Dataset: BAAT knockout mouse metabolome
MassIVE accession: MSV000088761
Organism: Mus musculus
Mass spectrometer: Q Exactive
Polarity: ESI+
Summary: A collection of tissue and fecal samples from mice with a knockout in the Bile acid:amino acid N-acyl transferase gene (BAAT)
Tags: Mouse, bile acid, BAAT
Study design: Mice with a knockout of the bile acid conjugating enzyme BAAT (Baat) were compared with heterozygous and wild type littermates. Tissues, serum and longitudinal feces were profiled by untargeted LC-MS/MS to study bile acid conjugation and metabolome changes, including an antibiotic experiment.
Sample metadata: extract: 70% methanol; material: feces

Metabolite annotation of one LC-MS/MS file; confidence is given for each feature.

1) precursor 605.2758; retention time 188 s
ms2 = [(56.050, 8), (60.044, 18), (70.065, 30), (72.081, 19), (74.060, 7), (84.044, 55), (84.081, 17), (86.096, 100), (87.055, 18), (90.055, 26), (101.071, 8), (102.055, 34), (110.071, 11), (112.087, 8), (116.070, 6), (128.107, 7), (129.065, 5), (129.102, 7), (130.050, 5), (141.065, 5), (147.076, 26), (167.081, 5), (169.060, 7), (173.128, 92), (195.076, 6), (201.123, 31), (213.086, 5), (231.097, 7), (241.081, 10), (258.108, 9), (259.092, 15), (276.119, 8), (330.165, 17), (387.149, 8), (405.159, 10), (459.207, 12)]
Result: Ion C24H41N6O12+, likely [M+H]+ of C24H40N6O12; structure open. Likely class: Polypeptides. (p = 0.96).
Peak formulas, by exact mass: 56.050 = C3H6N+; 60.044 = C2H6NO+; 70.065 = C4H8N+; 72.081 = C4H10N+; 74.060 = C3H8NO+; 84.044 = C4H6NO+; 84.081 = C5H10N+; 86.096 = C5H12N+; 87.055 = C3H7N2O+; 90.055 = C3H8NO2+; 101.071 = C4H9N2O+; 102.055 = C4H8NO2+; 110.071 = C5H8N3+; 112.087 = C5H10N3+; 116.070 = C5H10NO2+; 128.107 = C7H14NO+; 129.065 = C5H9N2O2+; 129.102 = C6H13N2O+; 130.050 = C5H8NO3+; 141.065 = C6H9N2O2+; 147.076 = C5H11N2O3+; 167.081 = C8H11N2O2+; 169.060 = C7H9N2O3+; 173.128 = C8H17N2O2+; 195.076 = C9H11N2O3+; 201.123 = C9H17N2O3+; 213.086 = C9H13N2O4+; 231.097 = C9H15N2O5+; 241.081 = C10H13N2O5+; 258.108 = C10H16N3O5+; 259.092 = C10H15N2O6+; 276.119 = C10H18N3O6+; 330.165 = C14H24N3O6+; 459.207 = C19H31N4O9+ loss of C5H10N2O3

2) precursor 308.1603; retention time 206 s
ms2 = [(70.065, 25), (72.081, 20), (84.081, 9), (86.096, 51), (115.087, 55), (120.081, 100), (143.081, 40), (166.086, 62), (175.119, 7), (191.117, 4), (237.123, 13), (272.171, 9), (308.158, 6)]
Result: Ion C15H22N3O4+, likely [M+H]+ of C15H21N3O4; structure open. (p = 0.97).
Peak formulas, by exact mass: 70.065 = C4H8N+; 72.081 = C4H10N+; 84.081 = C5H10N+; 86.096 = C5H12N+; 115.087 = C5H11N2O+ loss of C10H11NO3; 120.081 = C8H10N+ loss of C7H12N2O4; 143.081 = C6H11N2O2+ loss of C9H11NO2; 166.086 = C9H12NO2+ loss of C6H10N2O2; 191.117 = C11H15N2O+ loss of C4H7NO3; 237.123 = C12H17N2O3+ loss of C3H5NO; 308.158 = C15H22N3O4+ precursor

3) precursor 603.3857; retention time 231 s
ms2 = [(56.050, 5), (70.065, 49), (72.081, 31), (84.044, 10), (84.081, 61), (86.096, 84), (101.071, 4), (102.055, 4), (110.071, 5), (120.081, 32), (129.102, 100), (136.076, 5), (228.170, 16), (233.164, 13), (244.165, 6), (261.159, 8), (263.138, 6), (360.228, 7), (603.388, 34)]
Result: Ion C31H51N6O6+, likely [M+H]+ of C31H50N6O6; structure open. (p = 0.98).
Peak formulas, by exact mass: 56.050 = C3H6N+; 70.065 = C4H8N+; 72.081 = C4H10N+; 84.044 = C4H6NO+; 84.081 = C5H10N+; 86.096 = C5H12N+; 101.071 = C4H9N2O+; 102.055 = C4H8NO2+; 110.071 = C5H8N3+; 120.081 = C8H10N+; 129.102 = C6H13N2O+; 136.076 = C8H10NO+; 228.170 = C11H22N3O2+; 233.164 = C14H21N2O+; 244.165 = C11H22N3O3+; 261.159 = C15H21N2O2+; 263.138 = C14H19N2O3+; 360.228 = C20H30N3O3+; 603.388 = C31H51N6O6+ precursor
Structure candidates for C31H50N6O6 [M+H]+, most likely first: CCC(C)C(NC(=O)C(N)Cc1ccccc1)C(=O)NC(C(=O)NC(CCCCN)C(=O)N1CCCC1C(=O)O)C(C)C (in silico) 7%; CCC(C)C(N)C(=O)NC(Cc1ccccc1)C(=O)NC(C(=O)NC(CCCCN)C(=O)N1CCCC1C(=O)O)C(C)C (in silico) 4%; other 89%

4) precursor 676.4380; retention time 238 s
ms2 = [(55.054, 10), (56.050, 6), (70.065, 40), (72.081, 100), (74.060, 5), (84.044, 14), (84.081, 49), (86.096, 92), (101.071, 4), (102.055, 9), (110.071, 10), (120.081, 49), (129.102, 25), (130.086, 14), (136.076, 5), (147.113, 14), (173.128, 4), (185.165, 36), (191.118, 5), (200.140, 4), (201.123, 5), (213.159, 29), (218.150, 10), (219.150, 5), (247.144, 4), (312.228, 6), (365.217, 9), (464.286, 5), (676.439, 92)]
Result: Ion C34H58N7O7+, likely [M+H]+ of C34H57N7O7; structure open. (p = 0.99).
Peak formulas, by exact mass: 55.054 = C4H7+; 56.050 = C3H6N+; 70.065 = C4H8N+; 72.081 = C4H10N+; 74.060 = C3H8NO+; 84.044 = C4H6NO+; 84.081 = C5H10N+; 86.096 = C5H12N+; 101.071 = C4H9N2O+; 102.055 = C4H8NO2+; 110.071 = C5H8N3+; 120.081 = C8H10N+; 129.102 = C6H13N2O+; 130.086 = C6H12NO2+; 136.076 = C8H10NO+; 147.113 = C6H15N2O2+; 173.128 = C8H17N2O2+; 185.165 = C10H21N2O+; 191.118 = C11H15N2O+; 201.123 = C9H17N2O3+; 213.159 = C11H21N2O2+; 218.150 = C9H20N3O3+; 219.150 = C13H19N2O+; 247.144 = C14H19N2O2+; 312.228 = C16H30N3O3+; 365.217 = C18H29N4O4+; 464.286 = C23H38N5O5+; 676.439 = C34H58N7O7+ precursor

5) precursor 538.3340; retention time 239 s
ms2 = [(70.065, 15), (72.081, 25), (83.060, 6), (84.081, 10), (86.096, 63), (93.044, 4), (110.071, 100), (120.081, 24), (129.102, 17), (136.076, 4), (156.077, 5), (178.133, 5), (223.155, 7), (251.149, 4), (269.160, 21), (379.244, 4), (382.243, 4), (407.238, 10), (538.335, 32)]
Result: Ion C25H44N7O6+, likely [M+H]+ of C25H43N7O6; structure open. (p = 0.98).
Peak formulas, by exact mass: 70.065 = C4H8N+; 72.081 = C4H10N+; 83.060 = C4H7N2+; 84.081 = C5H10N+; 86.096 = C5H12N+; 93.044 = C5H5N2+; 110.071 = C5H8N3+; 120.081 = C8H10N+; 129.102 = C6H13N2O+; 136.076 = C8H10NO+; 156.077 = C6H10N3O2+; 178.133 = C10H16N3+; 223.155 = C11H19N4O+; 269.160 = C12H21N4O3+; 379.244 = C18H31N6O3+ loss of C7H13NO3; 407.238 = C19H31N6O4+ loss of C6H13NO2; 538.335 = C25H44N7O6+ precursor

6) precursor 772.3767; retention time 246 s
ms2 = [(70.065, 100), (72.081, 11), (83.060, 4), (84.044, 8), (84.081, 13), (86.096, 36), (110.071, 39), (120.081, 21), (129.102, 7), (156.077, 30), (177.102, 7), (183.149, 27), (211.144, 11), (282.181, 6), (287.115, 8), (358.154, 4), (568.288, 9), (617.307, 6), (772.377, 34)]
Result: Ion C36H54N9O8S+, likely [M+H]+ of C36H53N9O8S; structure open. (p = 0.94).
Peak formulas, by exact mass: 70.065 = C4H8N+; 72.081 = C4H10N+; 83.060 = C4H7N2+; 84.044 = C4H6NO+; 84.081 = C5H10N+; 86.096 = C5H12N+; 110.071 = C5H8N3+; 120.081 = C8H10N+; 129.102 = C6H13N2O+; 156.077 = C6H10N3O2+; 177.102 = C10H13N2O+; 183.149 = C10H19N2O+; 287.115 = C10H23O7S+; 772.377 = C36H54N9O8S+ precursor

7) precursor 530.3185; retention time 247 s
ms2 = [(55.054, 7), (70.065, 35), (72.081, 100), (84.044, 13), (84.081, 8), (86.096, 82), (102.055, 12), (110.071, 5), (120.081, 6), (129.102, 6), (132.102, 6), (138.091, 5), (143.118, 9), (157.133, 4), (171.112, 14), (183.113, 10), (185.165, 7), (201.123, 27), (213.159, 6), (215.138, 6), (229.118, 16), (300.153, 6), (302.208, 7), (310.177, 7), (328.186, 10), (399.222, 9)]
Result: Ion C24H44N5O8+, likely [M+H]+ of C24H43N5O8; structure open. Likely class: Carboxylic acids and derivatives. (p = 0.94).
Peak formulas, by exact mass: 55.054 = C4H7+; 70.065 = C4H8N+; 72.081 = C4H10N+; 84.044 = C4H6NO+; 84.081 = C5H10N+; 86.096 = C5H12N+; 102.055 = C4H8NO2+; 110.071 = C5H8N3+; 120.081 = C8H10N+; 129.102 = C6H13N2O+; 132.102 = C6H14NO2+; 138.091 = C8H12NO+; 143.118 = C7H15N2O+; 157.133 = C8H17N2O+; 171.112 = C8H15N2O2+; 183.113 = C9H15N2O2+; 185.165 = C10H21N2O+; 201.123 = C9H17N2O3+; 213.159 = C11H21N2O2+; 215.138 = C10H19N2O3+; 229.118 = C10H17N2O4+; 302.208 = C14H28N3O4+; 328.186 = C15H26N3O5+; 399.222 = C18H31N4O6+ loss of C6H13NO2

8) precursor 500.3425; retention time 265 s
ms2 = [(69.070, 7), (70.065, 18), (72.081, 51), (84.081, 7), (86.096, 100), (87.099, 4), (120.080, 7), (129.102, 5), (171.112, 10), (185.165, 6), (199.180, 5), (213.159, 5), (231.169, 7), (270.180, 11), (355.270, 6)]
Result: Ion C24H46N5O6+, likely [M+H]+ of C24H45N5O6; structure open. Likely class: Polypeptides. (p = 0.99).
Peak formulas, by exact mass: 69.070 = C5H9+; 70.065 = C4H8N+; 72.081 = C4H10N+; 84.081 = C5H10N+; 86.096 = C5H12N+; 120.080 = C8H10N+; 129.102 = C6H13N2O+; 171.112 = C8H15N2O2+; 185.165 = C10H21N2O+; 199.180 = C11H23N2O+; 213.159 = C11H21N2O2+; 231.169 = C11H23N2O3+; 270.180 = C13H24N3O3+; 355.270 = C18H35N4O3+ loss of C6H11NO3

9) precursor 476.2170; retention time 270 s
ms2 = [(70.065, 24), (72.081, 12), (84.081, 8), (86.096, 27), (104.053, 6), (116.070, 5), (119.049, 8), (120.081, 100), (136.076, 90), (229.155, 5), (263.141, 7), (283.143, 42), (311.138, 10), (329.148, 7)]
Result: Ion C27H30N3O5+, likely [M+H]+ of C27H29N3O5; structure open. (p = 0.97).
Peak formulas, by exact mass: 70.065 = C4H8N+; 72.081 = C4H10N+; 84.081 = C5H10N+; 86.096 = C5H12N+; 116.070 = C5H10NO2+; 119.049 = C8H7O+; 120.081 = C8H10N+; 136.076 = C8H10NO+; 229.155 = C11H21N2O3+; 283.143 = C17H19N2O2+ loss of C10H11NO3; 311.138 = C18H19N2O3+ loss of C9H11NO2; 329.148 = C18H21N2O4+ loss of C9H9NO
Structure candidates for C27H29N3O5 [M+H]+, most likely first: Phe-Tyr-Phe, NC(Cc1ccccc1)C(=O)NC(Cc1ccc(O)cc1)C(=O)NC(Cc1ccccc1)C(=O)O 49%; Tyr-Phe-Phe, NC(Cc1ccc(O)cc1)C(=O)NC(Cc1ccccc1)C(=O)NC(Cc1ccccc1)C(=O)O 13%; Phe-Phe-Tyr, NC(Cc1ccccc1)C(=O)NC(Cc1ccccc1)C(=O)NC(Cc1ccc(O)cc1)C(=O)O 11%; other 27%

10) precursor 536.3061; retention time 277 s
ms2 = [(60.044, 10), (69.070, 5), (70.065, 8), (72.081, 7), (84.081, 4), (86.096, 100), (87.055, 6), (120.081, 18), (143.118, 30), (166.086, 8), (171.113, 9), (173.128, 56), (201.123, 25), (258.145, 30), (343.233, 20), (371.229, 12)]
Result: Ion C26H42N5O7+, likely [M+H]+ of C26H41N5O7; structure open. Likely class: Polypeptides. (p = 0.99).
Peak formulas, by exact mass: 60.044 = C2H6NO+; 69.070 = C5H9+; 70.065 = C4H8N+; 72.081 = C4H10N+; 84.081 = C5H10N+; 86.096 = C5H12N+; 87.055 = C3H7N2O+; 120.081 = C8H10N+; 143.118 = C7H15N2O+; 166.086 = C9H12NO2+; 171.113 = C8H15N2O2+; 173.128 = C8H17N2O2+; 201.123 = C9H17N2O3+; 258.145 = C11H20N3O4+; 343.233 = C16H31N4O4+ loss of C10H11NO3; 371.229 = C17H31N4O5+ loss of C9H11NO2

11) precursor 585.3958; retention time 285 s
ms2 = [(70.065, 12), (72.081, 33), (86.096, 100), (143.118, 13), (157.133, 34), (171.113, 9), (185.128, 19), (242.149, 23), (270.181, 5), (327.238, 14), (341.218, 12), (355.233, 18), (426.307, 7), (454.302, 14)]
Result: Ion C28H53N6O7+, likely [M+H]+ of C28H52N6O7; structure open. Likely class: Carboxylic acids and derivatives. (p = 0.99).
Peak formulas, by exact mass: 70.065 = C4H8N+; 72.081 = C4H10N+; 86.096 = C5H12N+; 143.118 = C7H15N2O+; 157.133 = C8H17N2O+; 171.113 = C8H15N2O2+; 185.128 = C9H17N2O2+; 242.149 = C11H20N3O3+; 270.181 = C13H24N3O3+; 327.238 = C16H31N4O3+; 341.218 = C16H29N4O4+; 355.233 = C17H31N4O4+; 426.307 = C21H40N5O4+ loss of C7H13NO3; 454.302 = C22H40N5O5+ loss of C6H13NO2

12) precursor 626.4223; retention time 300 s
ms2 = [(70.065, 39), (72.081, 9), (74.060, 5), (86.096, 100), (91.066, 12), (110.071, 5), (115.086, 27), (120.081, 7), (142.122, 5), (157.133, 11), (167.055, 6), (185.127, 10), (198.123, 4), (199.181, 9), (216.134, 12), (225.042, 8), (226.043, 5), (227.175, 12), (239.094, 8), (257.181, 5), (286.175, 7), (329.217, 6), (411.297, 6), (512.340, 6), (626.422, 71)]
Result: Ion C30H56N7O7+, likely [M+H]+ of C30H55N7O7; structure open. Likely class: Carboxylic acids and derivatives. (p = 0.93).
Peak formulas, by exact mass: 70.065 = C4H8N+; 72.081 = C4H10N+; 74.060 = C3H8NO+; 86.096 = C5H12N+; 110.071 = C5H8N3+; 115.086 = C5H11N2O+; 120.081 = C8H10N+; 142.122 = C8H16NO+; 157.133 = C8H17N2O+; 185.127 = C9H17N2O2+; 198.123 = C9H16N3O2+; 199.181 = C11H23N2O+; 216.134 = C9H18N3O3+; 227.175 = C12H23N2O2+; 286.175 = C13H24N3O4+; 329.217 = C15H29N4O4+; 411.297 = C21H39N4O4+; 626.422 = C30H56N7O7+ precursor

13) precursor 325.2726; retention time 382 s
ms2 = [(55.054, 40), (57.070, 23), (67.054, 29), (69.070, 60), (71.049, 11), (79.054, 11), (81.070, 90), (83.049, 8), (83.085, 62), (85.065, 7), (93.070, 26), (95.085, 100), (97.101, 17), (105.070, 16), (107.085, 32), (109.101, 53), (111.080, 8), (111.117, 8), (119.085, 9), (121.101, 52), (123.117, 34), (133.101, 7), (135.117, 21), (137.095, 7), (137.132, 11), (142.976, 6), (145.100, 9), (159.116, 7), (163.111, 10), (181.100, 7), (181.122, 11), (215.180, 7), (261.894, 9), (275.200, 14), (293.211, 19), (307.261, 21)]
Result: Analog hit: MG 18:1 | [M+H-H2O]+ | delta -14.0157 | -CH2. Ion formula C20H37O3+. Treat the relationship as a lead only.
Peak formulas, by exact mass: 55.054 = C4H7+; 57.070 = C4H9+; 67.054 = C5H7+; 69.070 = C5H9+; 71.049 = C4H7O+; 79.054 = C6H7+; 81.070 = C6H9+; 83.049 = C5H7O+; 83.085 = C6H11+; 85.065 = C5H9O+; 93.070 = C7H9+; 95.085 = C7H11+; 97.101 = C7H13+; 105.070 = C8H9+; 107.085 = C8H11+; 109.101 = C8H13+; 111.080 = C7H11O+; 111.117 = C8H15+; 119.085 = C9H11+; 121.101 = C9H13+; 123.117 = C9H15+; 133.101 = C10H13+ loss of C10H24O3; 135.117 = C10H15+ loss of C10H22O3; 137.132 = C10H17+ loss of C10H20O3

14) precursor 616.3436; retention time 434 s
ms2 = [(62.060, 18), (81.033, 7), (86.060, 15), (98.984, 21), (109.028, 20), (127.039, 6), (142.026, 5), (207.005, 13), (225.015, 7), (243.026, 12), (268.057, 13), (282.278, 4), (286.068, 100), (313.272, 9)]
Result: Tentative composition C27H55NO12P+. (p = 0.86).
Peak formulas, by exact mass: 62.060 = C2H8NO+; 81.033 = C5H5O+; 86.060 = C4H8NO+; 98.984 = H4O4P+; 109.028 = C6H5O2+; 127.039 = C6H7O3+; 142.026 = C2H9NO4P+; 207.005 = C6H8O6P+; 225.015 = C6H10O7P+; 243.026 = C6H12O8P+; 268.057 = C8H15NO7P+; 282.278 = C18H36NO+; 286.068 = C8H17NO8P+; 313.272 = C19H37O3+
